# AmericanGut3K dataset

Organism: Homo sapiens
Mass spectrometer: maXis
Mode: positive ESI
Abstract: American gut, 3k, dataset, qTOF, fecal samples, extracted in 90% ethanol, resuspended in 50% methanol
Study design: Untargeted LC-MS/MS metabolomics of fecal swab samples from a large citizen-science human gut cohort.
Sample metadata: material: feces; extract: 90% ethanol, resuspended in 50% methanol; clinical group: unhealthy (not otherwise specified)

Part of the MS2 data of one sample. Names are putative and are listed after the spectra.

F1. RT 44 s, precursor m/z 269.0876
- intense [above 50% of base peak]: 137.0460 [C5H5N4O+]
- moderate [15-50%]: 152.0566
- faint [below 15%]: 144.9565 153.0426 153.0607 192.0643 201.0507 [C7H9N2O5+ (C3H4N2 lost)] 206.0323 210.0774 219.0512 [C9H7N4O3+ (CH6O2 lost)] 229.0417 237.0576 243.0333 260.0859
F2. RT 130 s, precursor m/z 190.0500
- intense [above 50% of base peak]: 162.0543 [C9H8NO2+ (CO lost)] 190.0499 [C10H8NO3+ (precursor)]
- faint [below 15%]: 78.9683 84.0820 97.0753 109.0620 121.9750 129.0546 144.0469 160.0347 162.1416 163.0648 166.9733 171.9440
F3. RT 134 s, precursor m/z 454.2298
- intense [above 50% of base peak]: 213.1232 [C10H17N2O3+]
- moderate [15-50%]: 214.1262
- faint [below 15%]: 86.0589 [C4H8NO+] 101.0700 [C4H9N2O+] 114.0534 116.0689 131.0806 [C5H11N2O2+] 181.1017 [C14H13+] 209.0897 214.0936 242.1129 [C10H16N3O4+] 451.0954 451.1292 454.2362
F4. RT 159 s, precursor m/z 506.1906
- intense [above 50% of base peak]: 315.1338 [C17H19N2O4+]
- moderate [15-50%]: 269.1290 [C16H17N2O2+] 478.1945 [C26H28N3O6+ (CO lost)] 506.1870 [C27H28N3O7+ (precursor)]
- faint [below 15%]: 119.0745 135.0676 [C8H9NO+•] 136.0754 [C8H10NO+] 237.0939 252.1009 [C16H14NO2+] 254.1170 [C16H16NO2+] 270.1187 271.0335 [C13H7N2O5+] 298.1071 [C17H16NO4+] 489.1697
F5. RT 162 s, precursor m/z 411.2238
- intense [above 50% of base peak]: 89.0590 [C4H9O2+] 133.0854 [C6H13O3+]
- moderate [15-50%]: 177.1111 [C8H17O4+]
- faint [below 15%]: 87.0436 [C4H7O2+] 131.0693 [C6H11O3+] 147.0707 175.0928 221.1326 251.1047 253.0671 283.1722 327.2007 [C14H31O8+ (C4H4O2 lost)] 367.2004 409.1816
F6. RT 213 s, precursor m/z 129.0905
- intense [above 50% of base peak]: 129.0902 [C7H13O2+ (precursor)]
- moderate [15-50%]: 93.0699 [C7H9+ (2 H2O lost)]
- faint [below 15%]: 83.0844 [C6H11+ (CH2O2 lost)] 91.0535 111.0788 122.0188 125.0004
F7. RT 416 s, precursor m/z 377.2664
- intense [above 50% of base peak]: 377.2664 [C21H38NaO4+ (precursor)]
- faint [below 15%]: 89.0580 113.1310 195.1254 196.0852 205.0390 218.0998 227.2003 [C14H27O2+] 228.2038 255.2320 [C16H31O2+] 256.2274 257.2405 358.2892 363.1482

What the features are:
F1 (269.0876): Ion C10H13N4O5+, likely [M+H]+ of C10H12N4O5; structure open. Confidence 0.90.
Chance of each structure for C10H12N4O5 [M+H]+: Allopurinol riboside, OCC1OC(n2ncc3c(O)ncnc32)C(O)C1O: 26%; Inosine, O=c1nc[nH]c2c1ncn2C1OC(CO)C(O)C1O: 8%; other: 66%
F2 (190.0500): Ion C10H8NO3+, likely [M+H]+ of C10H7NO3; structure open. Confidence 0.91.
Chance of each structure for C10H7NO3 [M+H]+: Kynurenic acid, O=C(O)c1cc(=O)c2ccccc2[nH]1: 39%; 8-hydroxy-2-quinolinecarboxylic acid, O=C(O)c1ccc2cccc(O)c2n1: 7%; other: 54%
F3 (454.2298): Ion C20H32N5O7+, likely [M+H]+ of C20H31N5O7; structure open. Confidence 0.91.
Chance of each structure for C20H31N5O7 [M+H]+: CC(=O)NC(C)C(=O)NC(CCC(N)=O)C(=O)N1CCCC1C(=O)N1CCCC1C(=O)O (in silico): 20%; other: 80%
F4 (506.1906): Ion C27H28N3O7+, likely [M+H]+ of C27H27N3O7; structure open. Confidence 0.92.
Chance of each structure for C27H27N3O7 [M+H]+: NC1Cc2ccc(O)c(c2)Oc2ccc(cc2)CC(C(=O)O)NC(=O)C(Cc2ccc(O)cc2)NC1=O (in silico): 14%; NC1Cc2ccc(cc2)Oc2cc(ccc2O)CC(C(=O)O)N=C(O)C(Cc2ccc(O)cc2)N=C1O (in silico): 3%; other: 83%
F5 (411.2238): Level 3: related to the [M+H]+ ion of Nonaethylene glycol, OCCOCCOCCOCCOCCOCCOCCOCCOCCO, with -H4 (-4.0313 Da). That gives C18H34O10 ([M+H]+). Treat the relationship as a lead only.
F6 (129.0905): Ion C7H13O2+, likely [M+H]+ of C7H12O2; structure open. Confidence 0.97.
F7 (377.2664): [M+Na]+ of MG 18:2, C21H38O4. This ion alone may not settle the call. Confidence 0.91.
